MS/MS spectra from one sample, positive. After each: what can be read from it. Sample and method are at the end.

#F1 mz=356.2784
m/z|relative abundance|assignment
75.9519|10|
84.0809|9|
85.0269|273|C4H5O2+
86.0336|15|
97.0999|27|C7H13+
98.1053|9|
125.0716|9|
125.0926|9|
134.9329|9|
144.1012|48|C7H14NO2+
160.1162|10|
162.9911|9|
166.0753|10|
170.0152|10|
178.1674|12|
184.0770|15|
206.0855|10|
214.1933|16|
236.0898|10|
260.2319|11|
262.9404|11|
297.2036|95|C17H29O4+ (C3H9N lost)
310.8312|11|
312.0210|10|
331.0898|9|
354.2644|12|
354.6550|9|
356.2784|999|precursor
What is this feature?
acylcarnitine; CAR 13:1; C20H37NO4; [M+H]+. The chain is known only by its carbons and double bonds. It comes off at 7.1 min.

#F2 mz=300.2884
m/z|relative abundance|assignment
79.0536|11|
81.0659|17|
83.0858|8|
93.0686|11|
95.0828|14|
97.1009|7|
109.0981|25|
123.1202|11|
129.0703|6|
130.0501|9|
135.1124|8|
145.1048|5|
148.0591|10|
154.1598|5|
196.2043|6|
203.1451|9|
227.1790|6|
252.1272|6|
264.2674|416|C18H34N+ (2 H2O lost)
265.2727|100|
282.2420|15|
282.2780|285|C18H36NO+ (H2O lost)
283.2807|62|
284.0653|7|
284.2754|11|
285.1877|9|
291.0281|7|
300.2885|999|precursor
What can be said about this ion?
Ion C18H38NO2+, likely [M+H]+ of C18H37NO2; structure open. It comes off at 6.2 min.

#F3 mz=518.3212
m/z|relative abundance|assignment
86.0958|40|C5H12N+
104.1068|126|C5H14NO+
124.9993|64|
146.9819|26|
184.0722|999|
185.0766|14|
313.2752|25|
339.2911|13|
459.2481|231|C21H41NaO7P+ (C3H9N lost)
460.2499|42|
461.2522|11|
515.3160|72|
515.8144|48|
516.3129|35|
518.3206|475|precursor
What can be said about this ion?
The ion is C24H50NNaO7P+. It comes off at 8.5 min.

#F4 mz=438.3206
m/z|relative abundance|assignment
81.0723|14|
85.0270|148|C4H5O2+
95.0838|24|C7H11+
96.0866|15|
110.9737|12|
119.0867|13|
121.1022|13|
123.1177|13|
133.0971|23|
135.1134|14|
141.1245|12|
144.1007|28|C7H14NO2+
145.0482|19|C6H9O4+
147.1158|11|C11H15+
148.0932|10|
149.1345|14|
151.1450|21|
163.1450|10|
190.9052|11|
213.0719|17|
248.0029|11|
264.0543|10|
303.1131|17|
304.1265|12|
330.9063|13|
436.2754|15|
436.3090|38|
438.3220|999|precursor
What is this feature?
acylcarnitine; CAR 18:3;O; C25H43NO5; [M+H]+. Only the carbons, unsaturation and extra oxygens of the chain are known. It comes off at 7.5 min.

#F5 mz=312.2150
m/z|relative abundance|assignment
81.0697|120|C6H9+
83.0856|44|C6H11+
85.0280|999|C4H5O2+
105.0711|38|
109.0949|47|
128.0636|41|
131.0311|38|
144.0995|86|
151.1138|50|
152.1529|62|
153.0950|45|
153.1294|207|
162.1094|44|
168.1270|40|
171.0596|57|
176.9681|44|
177.1254|45|C12H17O+ (C5H13NO3 lost)
199.0985|40|
235.1311|45|C14H19O3+ (C3H11NO lost)
255.1587|410|C14H23O4+ (C3H7N lost)
256.0038|41|
267.2080|45|
271.9819|44|
277.8105|41|
298.1436|48|
302.7168|44|
306.1457|63|
312.2190|313|
What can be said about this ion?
The ion is C17H30NO4+. It comes off at 5.7 min.

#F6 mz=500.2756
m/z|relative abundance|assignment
79.0537|52|C6H7+
91.0571|27|
95.0852|51|C7H11+
104.1035|29|
105.0693|28|
107.0861|48|C8H11+
109.0991|39|
119.0839|44|C9H11+
121.0996|37|
129.0497|40|
131.0834|47|C10H11+
133.0989|75|C10H13+
145.0982|60|
147.1176|41|
155.0896|24|
159.1213|34|
184.0740|91|C12H10NO+
187.1493|31|
193.0502|27|
197.1340|37|
198.0552|30|
328.2581|44|
359.1867|38|
359.2573|999|C23H35O3+ (C2H8NO4P lost)
360.2641|286|C19H39NO3P+ (C6H4O4 lost)
498.2595|74|
498.3518|32|
500.2783|364|precursor
Best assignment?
The ion is C25H43NO7P+. It comes off at 7.7 min.

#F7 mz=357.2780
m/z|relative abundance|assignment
85.0640|32|C5H9O+
95.0848|40|C7H11+
109.0997|34|C8H13+
121.1006|86|C9H13+
122.1089|31|
133.1025|97|
135.1153|58|C10H15+
149.1309|62|C11H17+
161.1317|148|C12H17+ (C12H20O2 lost)
175.1297|30|
185.1332|34|
187.1459|37|C14H19+ (C10H18O2 lost)
189.1641|78|C14H21+ (C10H16O2 lost)
193.1196|30|C12H17O2+ (C12H20 lost)
195.1333|49|
215.1762|95|C16H23+ (C8H14O2 lost)
221.1545|101|
229.1905|37|
235.1644|49|
243.2054|82|
247.1630|82|
257.1832|34|
263.1990|39|C17H27O2+ (C7H10 lost)
275.2011|43|C18H27O2+ (C6H10 lost)
322.2621|38|
331.4117|31|
339.2672|61|C24H35O+ (H2O lost)
357.2781|999|precursor
What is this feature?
The ion is C24H37O2+. It comes off at 7.8 min.

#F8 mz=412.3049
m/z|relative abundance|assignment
118.0616|81|
125.0892|90|
135.1149|87|C10H15+
146.1141|92|
187.1505|76|
207.1377|92|C13H19O2+
213.0436|87|
227.1337|111|
232.9889|79|
243.0074|84|
296.1121|92|
302.9718|100|
315.2252|81|
319.1071|84|
321.3830|125|
335.0229|81|
341.2448|999|C23H33O2+ (H9NO3 lost)
342.2404|141|C22H32NO2+ (CH10O3 lost)
345.1104|90|
352.1492|79|
359.2551|391|C23H35O3+ (2 H2O + NH3 lost)
360.2616|174|
371.1365|98|
376.2050|114|
391.7314|90|
397.2202|92|
410.2876|136|
412.3059|329|precursor
Best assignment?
The ion is C23H42NO5+. It comes off at 6.3 min.
Structure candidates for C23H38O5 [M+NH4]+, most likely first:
Norcholic acid, CC(CC(=O)O)C1CCC2C3C(O)CC4CC(O)CCC4(C)C3CC(O)C12C: 15%
not listed: 85%

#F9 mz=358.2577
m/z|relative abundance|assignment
85.0279|107|C4H5O2+
86.0305|8|
95.0841|46|C7H11+
137.1312|76|C10H17+
138.1364|11|
144.0993|15|
145.0470|12|
155.1413|53|C10H19O+
156.1430|7|
157.1004|7|C12H13+
168.9768|6|
171.0652|7|C8H11O4+ (C11H25NO lost)
173.1349|7|
179.1413|16|C12H19O+ (C7H17NO4 lost)
197.0781|6|
197.1539|6|C12H21O2+ (C7H15NO3 lost)
268.1682|6|
285.2316|7|
298.1500|7|
299.1867|11|
321.1437|6|
325.1723|7|
327.1706|6|
334.1319|6|
338.2134|6|
339.2348|9|
356.1802|12|
358.2575|999|precursor
Annotation?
Lipid: CAR 12:1;O (C19H35NO5, [M+H]+). The places of the oxygens and of any double bond are not determined. It comes off at 5.9 min.

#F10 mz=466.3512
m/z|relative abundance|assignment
81.0691|15|C6H9+
85.0273|138|C4H5O2+
86.0307|12|
95.0840|26|C7H11+
107.0826|5|
109.0989|5|
119.0855|11|C9H11+
121.1000|25|C9H13+
123.1158|20|C9H15+
133.1000|16|C10H13+
135.1192|14|
144.0995|20|
145.0478|41|C6H9O4+
145.0993|6|C11H13+
157.0512|7|
184.0706|12|
191.1784|6|C14H23+
245.2270|8|
303.2787|7|
364.1933|6|
365.2602|19|
392.4093|5|
407.2809|6|
424.3385|18|C25H46NO4+ (C2H2O lost)
464.1626|6|
464.2612|8|
464.3304|9|
466.3528|999|precursor
What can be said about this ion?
CAR 20:3;O, C27H47NO5, [M+H]+; acylcarnitine by its class-specific fragments. It comes off at 8.0 min.

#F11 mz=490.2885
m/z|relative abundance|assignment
86.0960|94|C5H12N+
87.0987|23|
91.0514|21|
104.1054|275|C5H14NO+
109.0986|24|
134.9998|24|
146.9794|96|
180.9591|43|
184.0737|116|
188.1503|31|
192.9524|36|
231.1699|21|
274.9854|23|
285.2393|112|C17H33O3+
286.2487|21|
292.9328|21|
308.1010|23|
368.3707|32|
371.2352|27|
381.7137|31|
385.1183|22|
431.2155|537|C19H37NaO7P+ (C3H9N lost)
432.2252|124|
437.8106|28|
487.2838|198|
487.7824|91|
488.2824|58|
490.2901|999|precursor
What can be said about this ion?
[M+Na]+ of LPC 14:0, C22H46NO7P. It comes off at 7.7 min.

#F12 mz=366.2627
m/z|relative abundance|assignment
81.0690|15|C6H9+
83.0840|8|
85.0273|223|C4H5O2+
86.0308|7|
93.0704|13|C7H9+
95.0847|23|C7H11+
97.0619|7|
117.0658|6|
118.0710|6|
121.1002|43|C9H13+
132.0842|8|
135.1151|8|
144.1011|33|C7H14NO2+
145.1026|29|
149.0945|8|
157.0457|23|
161.1342|11|
163.1492|19|
177.1638|8|
187.1479|11|C14H19+ (C7H17NO4 lost)
205.1593|20|
211.0928|11|
225.1131|13|
249.1286|7|
307.1894|8|
364.2366|9|
364.2929|10|
366.2630|999|precursor
Identity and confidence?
[M+H]+ of CAR 14:3, C21H35NO4 (rule-based lipid annotation). It comes off at 6.7 min.

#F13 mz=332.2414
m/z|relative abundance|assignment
85.0272|118|C4H5O2+
86.0288|6|
103.0381|10|C4H7O3+
107.0675|6|
111.0816|7|
115.0750|7|C6H11O2+
123.1153|6|C9H15+
126.0205|6|
144.1033|12|
145.0496|20|C6H9O4+ (C11H25NO lost)
145.1025|7|
149.0562|6|
153.1339|11|
156.0619|6|
161.1312|6|C12H17+ (C5H17NO5 lost)
175.1394|5|
216.0642|8|
240.1272|5|
248.1434|8|
255.1537|11|
256.1340|5|
273.1673|20|C14H25O5+ (C3H9N lost)
274.1396|7|
274.1772|8|
300.1225|8|
326.1707|8|
330.6792|6|
332.2415|999|precursor
What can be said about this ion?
The ion is C17H34NO5+. It comes off at 5.4 min.

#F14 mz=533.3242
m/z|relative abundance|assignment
126.0210|118|C2H8NO3S+
148.0027|148|
159.1153|75|C12H15+
171.1165|44|C13H15+
185.1332|54|C11H21S+
200.1522|48|
208.0635|91|C7H14NO4S+
213.1635|82|C16H21+
227.1428|112|C16H19O+
227.1774|66|C17H23+
239.1780|45|C18H23+
293.2272|47|C19H33S+
319.2405|130|
337.2506|450|
338.2560|46|
395.2608|50|
413.2676|44|
462.2659|999|C26H40NO4S+ (H9NO3 lost)
463.2678|281|
464.2714|66|
480.2764|311|C26H42NO5S+ (2 H2O + NH3 lost)
481.2519|77|
484.2446|64|
498.2877|637|C26H44NO6S+ (H2O + NH3 lost)
499.2871|85|
516.2979|578|C26H46NO7S+ (NH3 lost)
517.3016|102|
533.3259|103|precursor
Which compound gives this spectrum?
Formula C26H45NO7S, ion [M+NH4]+. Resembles Taurocholic acid (CC(CCC(=O)NCCS(=O)(=O)O)C1CCC2C3C(O)CC4CC(O)CCC4(C)C3CC(O)C12C) but not peak for peak; possibly an isomer. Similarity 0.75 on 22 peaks. It comes off at 5.9 min.

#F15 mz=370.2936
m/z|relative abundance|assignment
81.0718|29|
85.0279|303|C4H5O2+
93.0544|27|C3H9O3+
95.0842|27|C7H11+
97.1000|81|C7H13+
115.0693|27|
137.0898|26|
144.0967|44|
156.0522|27|
167.1785|58|C12H23+
171.0637|137|C8H11O4+ (C13H29N lost)
172.0663|39|
191.1761|27|
199.0979|27|
209.1919|69|
227.0836|38|
231.1248|26|
236.7333|33|
256.0067|27|
280.9750|28|
311.2221|87|C18H31O4+ (C3H9N lost)
312.2300|44|
326.9285|32|
334.8874|27|
349.1191|32|
368.2429|33|
368.2823|183|
370.2946|999|precursor
What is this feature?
The ion is C21H40NO4+. It comes off at 7.3 min.

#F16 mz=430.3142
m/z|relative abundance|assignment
85.0276|82|C4H5O2+
97.0613|58|
111.1154|46|C8H15+
139.0537|49|C11H7+
144.1020|48|C7H14NO2+
145.1017|87|
153.1280|66|
186.1442|51|
197.1382|48|
199.1483|48|C15H19+
210.9956|66|
220.9563|66|
227.1761|77|C17H23+
270.2128|82|
281.2416|71|
287.1282|54|
311.2431|53|
325.2407|65|
341.2636|58|C20H37O4+ (C3H7NO2 lost)
349.2865|54|
370.9347|49|
371.0381|51|
373.0972|54|
379.3054|58|
383.0057|51|
393.2815|77|
411.2872|172|
430.3177|999|precursor
What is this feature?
Level 3: CAR 16:1;O2 | C23H43NO6 | [M+H]+. It comes off at 6.7 min.

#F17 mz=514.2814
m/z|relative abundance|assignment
126.0208|461|C2H8NO3S+
157.0974|42|
160.1181|40|
171.1106|34|
208.0604|35|
209.1307|45|C16H17+
223.1479|55|C17H19+
227.1399|63|C16H19O+
229.1553|33|
243.1389|33|
243.1738|38|
307.2387|39|
325.2531|64|
335.2343|229|C24H31O+ (C2H13NO6S lost)
336.2379|63|
353.2466|222|
354.2469|38|
371.2577|65|
460.2480|129|C26H38NO4S+ (3 H2O lost)
461.2588|39|
462.2503|33|
478.2614|365|C26H40NO5S+ (2 H2O lost)
479.2685|69|
480.2751|105|
496.2711|999|C26H42NO6S+ (H2O lost)
497.2720|191|
498.2697|77|
514.2839|199|precursor
What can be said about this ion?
The ion is C26H44NO7S+. It comes off at 5.5 min.

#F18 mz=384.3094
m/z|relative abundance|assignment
85.0276|310|C4H5O2+
104.1058|22|C5H14NO+
130.0724|16|
137.0551|17|
144.1026|29|
153.1249|15|
162.1334|18|
163.1543|19|
181.1634|15|
185.0208|17|
206.1978|16|
207.9940|16|
220.8599|14|
223.2027|14|C15H27O+ (C7H15NO3 lost)
229.0743|17|
233.1713|18|C12H25O4+ (C10H17N lost)
267.0789|18|
273.9211|20|
274.2233|16|
319.0685|17|
320.3493|15|
325.2328|78|C19H33O4+ (C3H9N lost)
332.1828|16|
341.1311|21|
361.0442|25|
368.3138|21|
382.2925|29|
384.3098|999|precursor
What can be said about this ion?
Level 3: CAR 15:1 | C22H41NO4 | [M+H]+. Double-bond position and branching are not determined. It comes off at 7.9 min.

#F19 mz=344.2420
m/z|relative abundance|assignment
81.0693|108|C6H9+
84.9648|64|
85.0272|253|C4H5O2+
86.0948|53|C5H12N+
108.0858|50|
123.1161|228|C9H15+
135.1172|60|C10H15+
140.9992|58|
144.1016|87|C7H14NO2+
146.9970|50|
147.1148|90|C11H15+ (C7H19NO5 lost)
161.0640|60|
181.1240|83|
185.0410|53|
185.0793|60|C9H13O4+ (C9H21NO lost)
199.1807|74|
211.1108|92|
229.1004|65|
243.0803|53|
260.1111|50|
267.1651|104|
269.1275|55|
279.9667|60|
299.0838|67|
342.2047|81|
342.2322|117|
342.2763|60|
344.2402|999|precursor
Annotation?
Lipid: CAR 11:1;O (C18H33NO5, [M+H]+). Only the carbons, unsaturation and extra oxygens of the chain are known. It comes off at 4.6 min.

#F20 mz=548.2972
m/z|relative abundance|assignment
81.0694|27|
88.0390|29|
93.0682|16|
95.0843|20|
98.9840|26|
104.1049|19|
106.0495|45|C3H8NO3+
109.1002|19|
124.9997|58|C2H6O4P+
173.0240|28|
184.0714|777|C5H15NO4P+
185.0748|75|
260.0497|25|
269.2217|17|
289.2522|18|
361.2737|69|C23H37O3+ (C3H10NO6P lost)
362.2747|27|
363.2322|19|
363.2882|999|C23H39O3+ (C3H8NO6P lost)
364.2935|227|
365.2964|42|
376.2796|31|
507.2512|77|
528.2754|23|
545.3370|87|
546.2816|94|
546.3537|389|
548.2903|122|precursor
Best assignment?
[M+H]+ of LPS 20:3, C26H46NO9P. It comes off at 8.3 min.

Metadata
Sample origin: Mus musculus
Instrument: maXis
Study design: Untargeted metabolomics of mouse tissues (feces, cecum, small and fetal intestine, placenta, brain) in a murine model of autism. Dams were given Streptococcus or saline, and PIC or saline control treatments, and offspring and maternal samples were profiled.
Title: CalTech murine model autism study
